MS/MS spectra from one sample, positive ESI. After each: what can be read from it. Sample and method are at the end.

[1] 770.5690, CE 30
184.0733|1.00 <C5H15NO4P+>
86.0963|0.03
770.5685|0.01 <precursor>
124.9996|0.01
185.0761|0.01
Which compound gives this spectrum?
Likely formula C43H80NO8P ([M+H]+, ion C43H81NO8P+). Class: Glycerophospholipids. (p = 0.98). Elutes at 10.4 min.

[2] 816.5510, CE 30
184.0733|1.00
649.5220|0.37
635.4954|0.31
146.9819|0.31 <C2H5NaO4P+>
170.0569|0.23
86.0963|0.16 <C5H12N+>
634.4951|0.15
365.3038|0.14 <C23H41O3+>
186.7889|0.09
What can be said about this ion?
Composition C45H80NNaO8P+; not identified further. Class: Glycerophospholipids. Another ion of the same compound would help confirm this. (p = 0.98). Elutes at 10.4 min.

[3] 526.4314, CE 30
133.0858|1.00
89.0595|0.73
327.2020|0.28
87.0444|0.24 <C4H7O2+>
440.4542|0.21
479.7537|0.21
Annotation?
Likely formula C27H56O8 ([M+NH4]+, ion C27H60NO8+). Class: Organooxygen compounds. (p = 0.95). Elutes at 10.5 min.
Structure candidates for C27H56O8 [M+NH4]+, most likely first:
CCCCCCCCCCCCCOCCOCCOCCOCCOCCOCCOCCO 0.19
CCCCCCCCCCCC(C)OCCOCCOCCOCCOCCOCCOCCO (in silico) 0.10
something else 0.71

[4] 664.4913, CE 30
523.4725|1.00 <C33H63O4+>
95.0853|0.11 <C7H11+>
496.2743|0.08
109.1011|0.07 <C8H13+>
524.4734|0.06
111.1165|0.05 <C8H15+>
392.1718|0.05
85.1012|0.05 <C6H13+>
Which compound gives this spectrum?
PE 30:0, C35H70NO8P, [M+H]+; phosphatidylethanolamine by its class-specific fragments. Elutes at 10.4 min.

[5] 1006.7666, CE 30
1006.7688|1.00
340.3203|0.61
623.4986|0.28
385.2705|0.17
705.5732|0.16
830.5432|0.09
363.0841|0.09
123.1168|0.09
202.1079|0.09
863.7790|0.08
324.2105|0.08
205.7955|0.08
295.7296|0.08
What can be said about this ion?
No confident match or formula. Elutes at 10.4 min.

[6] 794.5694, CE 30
184.0733|1.00 <C5H15NO4P+>
86.0963|0.03
124.9996|0.02
794.5642|0.01 <precursor>
What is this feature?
Likely formula C45H80NO8P ([M+H]+, ion C45H81NO8P+). Class: Glycerophospholipids. (p = 1.00). Elutes at 10.4 min.

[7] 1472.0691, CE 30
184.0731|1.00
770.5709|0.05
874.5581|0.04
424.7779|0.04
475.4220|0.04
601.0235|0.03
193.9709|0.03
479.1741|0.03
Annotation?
Not annotated. Elutes at 10.4 min.

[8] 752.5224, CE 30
611.5026|1.00 <C40H67O4+>
612.5069|0.11
81.0698|0.10 <C6H9+>
95.0853|0.09 <C7H11+>
91.0541|0.07 <C7H7+>
93.0696|0.06 <C7H9+>
121.1016|0.05 <C9H13+>
611.6299|0.05
135.1163|0.05 <C10H15+>
119.0850|0.05 <C9H11+>
133.1004|0.05 <C10H13+>
161.1332|0.05 <C12H17+>
97.1012|0.05 <C7H13+>
430.6571|0.04
Identity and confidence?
Level 3: PE 37:5 | C42H74NO8P | [M+H]+. Only the total of carbons and double bonds is known. Elutes at 10.4 min.

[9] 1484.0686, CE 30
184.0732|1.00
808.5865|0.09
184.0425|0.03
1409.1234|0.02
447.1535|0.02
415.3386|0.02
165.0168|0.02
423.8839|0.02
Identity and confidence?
Unassigned. Elutes at 10.5 min.

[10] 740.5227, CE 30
599.5036|1.00 <C39H67O4+>
81.0698|0.11 <C6H9+>
95.0855|0.09 <C7H11+>
600.5127|0.08
109.1013|0.06 <C8H13+>
121.1012|0.05 <C9H13+>
93.0701|0.05 <C7H9+>
263.2370|0.05 <C18H31O+>
123.1163|0.04 <C9H15+>
107.0854|0.04 <C8H11+>
135.1169|0.04 <C10H15+>
599.6255|0.04
133.1011|0.04
83.0854|0.04
What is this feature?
Lipid: PE 36:4 (C41H74NO8P, [M+H]+). Elutes at 10.4 min.

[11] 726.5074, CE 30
585.4875|1.00 <C38H65O4+>
327.2898|0.20 <C20H39O3+>
95.0856|0.14 <C7H11+>
81.0699|0.14 <C6H9+>
119.0858|0.13 <C9H11+>
299.2611|0.10 <C21H33N+•>
586.4858|0.09
109.1015|0.09 <C8H13+>
302.2470|0.08 <C20H32NO+>
83.0853|0.07 <C6H11+>
105.0702|0.06 <C8H9+>
85.1011|0.06 <C6H13+>
Identity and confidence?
phosphatidylethanolamine; PE 35:4; C40H72NO8P; [M+H]+. Elutes at 10.4 min.

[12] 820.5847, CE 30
184.0733|1.00 <C5H15NO4P+>
86.0962|0.04
124.9996|0.02
820.5842|0.01 <precursor>
Annotation?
Likely formula C47H82NO8P ([M+H]+, ion C47H83NO8P+). Class: Glycerophospholipids. (p = 0.96). Elutes at 10.4 min.

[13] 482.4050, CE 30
133.0862|1.00
89.0595|0.75
283.1748|0.60 <C12H27O7+>
458.9589|0.28
334.9156|0.28
223.0125|0.25
Which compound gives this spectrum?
Likely formula C25H52O7 ([M+NH4]+, ion C25H56NO7+). Class: Organooxygen compounds. (p = 0.96). Elutes at 10.5 min.
Structure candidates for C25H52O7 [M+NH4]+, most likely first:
CCCCCCCCCCCCCOCCOCCOCCOCCOCCOCCO 0.30
CCCCCCCCCCCC(C)OCCOCCOCCOCCOCCOCCO (in silico) 0.04
CC(C)CCCCCCCCCCOCCOCCOCCOCCOCCOCCO 0.03
something else 0.63

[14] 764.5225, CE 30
623.5028|1.00 <C41H67O4+>
339.2887|0.71 <C21H39O3+>
184.0726|0.25 <C5H15NO4P+>
95.0853|0.20 <C7H11+>
81.0700|0.15 <C6H9+>
109.1012|0.14 <C8H13+>
93.0699|0.12 <C7H9+>
201.1637|0.10 <C15H21+>
91.0540|0.10 <C7H7+>
131.0853|0.10 <C10H11+>
119.0857|0.10 <C9H11+>
83.0855|0.09 <C6H11+>
121.1011|0.08 <C9H13+>
97.1010|0.08 <C7H13+>
What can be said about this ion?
Composition C43H75NO8P+; not identified further. Class: Glycerophospholipids. (p = 1.00). Elutes at 10.4 min.

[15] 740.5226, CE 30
599.5030|1.00 <C39H67O4+>
95.0853|0.10 <C7H11+>
600.5092|0.09
121.1008|0.08 <C9H13+>
81.0696|0.07 <C6H9+>
135.1168|0.06 <C10H15+>
265.2523|0.06 <C18H33O+>
109.1010|0.06 <C8H13+>
93.0696|0.06 <C7H9+>
97.1012|0.04 <C7H13+>
83.0854|0.04
149.1324|0.04
304.2645|0.03
79.0541|0.03
Which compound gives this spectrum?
phosphatidylethanolamine; PE 36:4; C41H74NO8P; [M+H]+. Sum composition; the individual chains are not resolved. Elutes at 10.5 min.

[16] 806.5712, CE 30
184.0731|1.00 <C5H15NO4P+>
146.9816|0.07
86.0964|0.04
623.4937|0.04
590.5282|0.02
184.0425|0.02
124.9992|0.02
185.0761|0.02
806.5725|0.02 <precursor>
747.4915|0.02
224.2555|0.01
647.5184|0.01
622.4920|0.01
91.0368|0.01
What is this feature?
Likely formula C46H80NO8P ([M+H]+, ion C46H81NO8P+). Class: Glycerophospholipids. (p = 0.92). Elutes at 10.4 min.

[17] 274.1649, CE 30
113.0597|1.00 <C6H9O2+>
193.1220|0.97 <C12H17O2+ (CH7NO3 lost)>
239.1291|0.87
221.1172|0.70 <C13H17O3+ (2 H2O + NH3 lost)>
101.0594|0.69 <C5H9O2+>
62.0666|0.64
Identity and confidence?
Likely formula C13H20O5 ([M+NH4]+, ion C13H24NO5+). (p = 0.96). Elutes at 10.4 min.

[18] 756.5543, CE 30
184.0732|1.00 <C5H15NO4P+>
756.5573|0.07 <precursor>
245.1621|0.05
214.9653|0.05
385.2833|0.04
294.7559|0.04
Best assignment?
phosphatidylcholine; PC 34:3; C42H78NO8P; [M+H]+. Elutes at 10.5 min.

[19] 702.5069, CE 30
561.4872|1.00 <C36H65O4+>
95.0853|0.10 <C7H11+>
81.0698|0.07 <C6H9+>
562.4907|0.07
109.1010|0.06 <C8H13+>
123.1167|0.05 <C9H15+>
89.0596|0.04
263.2369|0.04
83.0854|0.04
133.0858|0.04
97.1010|0.04
111.1166|0.03
137.1323|0.03
306.2794|0.03
What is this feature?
Level 3: PE 33:2 | C38H72NO8P | [M+H]+. Only the total of carbons and double bonds is known. Elutes at 10.5 min.

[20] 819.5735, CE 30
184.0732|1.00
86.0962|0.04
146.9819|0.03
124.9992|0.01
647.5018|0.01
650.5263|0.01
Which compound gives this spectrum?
Unknown. Elutes at 10.4 min.

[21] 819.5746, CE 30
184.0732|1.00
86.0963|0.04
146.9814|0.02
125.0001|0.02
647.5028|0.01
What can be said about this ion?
Unknown. Elutes at 10.5 min.

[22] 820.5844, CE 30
184.0734|1.00 <C5H15NO4P+>
86.0963|0.04
124.9996|0.02
820.5823|0.01 <precursor>
Identity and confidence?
Likely formula C47H82NO8P ([M+H]+, ion C47H83NO8P+). Class: Glycerophospholipids. (p = 0.96). Elutes at 10.5 min.

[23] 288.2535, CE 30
106.0862|1.00 <C4H12NO2+>
88.0756|0.37 <C4H10NO+>
227.2005|0.34 <C14H27O2+ (C2H7NO lost)>
221.0340|0.30
131.0392|0.30
223.1329|0.29
Best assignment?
[M+H]+ of C16H33NO3: Lauryl diethanolamide, CCCCCCCCCCCC(=O)N(CCO)CCO, or an isomer much like it. Class: Fatty Acyls. (p = 0.94). Elutes at 10.5 min.
Structure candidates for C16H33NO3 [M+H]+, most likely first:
Lauryl diethanolamide, CCCCCCCCCCCC(=O)N(CCO)CCO 0.15
something else 0.85

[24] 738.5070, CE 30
597.4870|1.00 <C39H65O4+>
313.2743|0.72
95.0854|0.26 <C7H11+>
449.8368|0.16
184.0734|0.15 <C5H15NO4P+>
109.1013|0.14 <C8H13+>
321.6600|0.12
What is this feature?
Composition C41H73NO8P+; not identified further. Class: Glycerophospholipids. (p = 1.00). Elutes at 10.4 min.

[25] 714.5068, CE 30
573.4879|1.00 <C37H65O4+>
574.4858|0.10
135.1170|0.09 <C10H15+>
95.0852|0.08 <C7H11+>
241.7738|0.07
81.1170|0.06
486.4706|0.06
151.9039|0.06
315.8943|0.05
Which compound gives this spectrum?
[M+H]+ of PE 34:3, C39H72NO8P (rule-based lipid annotation). Sum composition; the individual chains are not resolved. Elutes at 10.5 min.

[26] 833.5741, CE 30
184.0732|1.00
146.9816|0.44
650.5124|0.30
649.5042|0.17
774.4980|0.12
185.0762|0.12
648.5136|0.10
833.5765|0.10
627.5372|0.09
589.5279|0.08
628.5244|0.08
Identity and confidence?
No confident match or formula. Elutes at 10.5 min.

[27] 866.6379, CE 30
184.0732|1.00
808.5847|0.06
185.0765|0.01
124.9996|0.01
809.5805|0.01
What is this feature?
Unassigned. Elutes at 10.4 min.

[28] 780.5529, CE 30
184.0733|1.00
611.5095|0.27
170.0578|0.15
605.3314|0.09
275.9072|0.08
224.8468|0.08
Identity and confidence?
Composition C42H80NNaO8P+; not identified further. Class: Glycerophospholipids. Another ion of the same compound would help confirm this. (p = 0.90). Elutes at 10.3 min.

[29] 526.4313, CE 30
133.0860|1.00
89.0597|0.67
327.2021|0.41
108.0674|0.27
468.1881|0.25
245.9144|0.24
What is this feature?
Likely formula C27H56O8 ([M+NH4]+, ion C27H60NO8+). Class: Organooxygen compounds. (p = 0.90). Elutes at 10.4 min.
Structure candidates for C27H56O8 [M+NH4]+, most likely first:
CCCCCCCCCCCCCOCCOCCOCCOCCOCCOCCOCCO 0.18
CC(C)CCCCCCCCCCOCCOCCOCCOCCOCCOCCOCCO 0.04
CCCCCCCCCCCC(C)OCCOCCOCCOCCOCCOCCOCCO (in silico) 0.03
something else 0.75

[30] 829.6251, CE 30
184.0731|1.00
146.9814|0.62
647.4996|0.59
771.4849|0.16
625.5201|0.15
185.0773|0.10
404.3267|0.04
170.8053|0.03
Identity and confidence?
Unknown. Elutes at 10.3 min.

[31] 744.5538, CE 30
184.0733|1.00 <C5H15NO4P+>
86.0964|0.03
124.9998|0.01
185.0774|0.01
744.5573|0.01 <precursor>
What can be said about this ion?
Likely formula C41H78NO8P ([M+H]+, ion C41H79NO8P+). Class: Glycerophospholipids. (p = 1.00). Elutes at 10.4 min.

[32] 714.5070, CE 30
573.4873|1.00 <C37H65O4+>
95.0853|0.12 <C7H11+>
574.4937|0.09
121.1012|0.09 <C9H13+>
109.1015|0.07 <C8H13+>
135.1172|0.06 <C10H15+>
239.2388|0.06
81.0699|0.06 <C6H9+>
123.1171|0.04 <C9H15+>
497.9829|0.03
149.1320|0.03
93.0698|0.03
85.1014|0.03
304.2627|0.03
Annotation?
Fragments are those of a phosphatidylethanolamine. Mass fits PE 34:3, C39H72NO8P, as [M+H]+. Sum composition; the individual chains are not resolved. Elutes at 10.4 min.

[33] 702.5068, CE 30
563.4935|1.00
562.4921|0.39
95.0853|0.11 <C7H11+>
561.4877|0.09 <C36H65O4+>
81.0697|0.08 <C6H9+>
184.0727|0.08 <C5H15NO4P+>
575.5024|0.07 <C37H67O4+>
563.5972|0.06
109.1019|0.06 <C8H13+>
310.9131|0.05
101.0339|0.05
86.0741|0.05
103.0837|0.05
476.0169|0.05
What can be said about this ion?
Composition C38H73NO8P+; not identified further. Class: Glycerophospholipids. (p = 0.97). Elutes at 10.4 min.

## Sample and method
Mass spectrometer: Thermo Orbitrap ID-X Tribrid
Study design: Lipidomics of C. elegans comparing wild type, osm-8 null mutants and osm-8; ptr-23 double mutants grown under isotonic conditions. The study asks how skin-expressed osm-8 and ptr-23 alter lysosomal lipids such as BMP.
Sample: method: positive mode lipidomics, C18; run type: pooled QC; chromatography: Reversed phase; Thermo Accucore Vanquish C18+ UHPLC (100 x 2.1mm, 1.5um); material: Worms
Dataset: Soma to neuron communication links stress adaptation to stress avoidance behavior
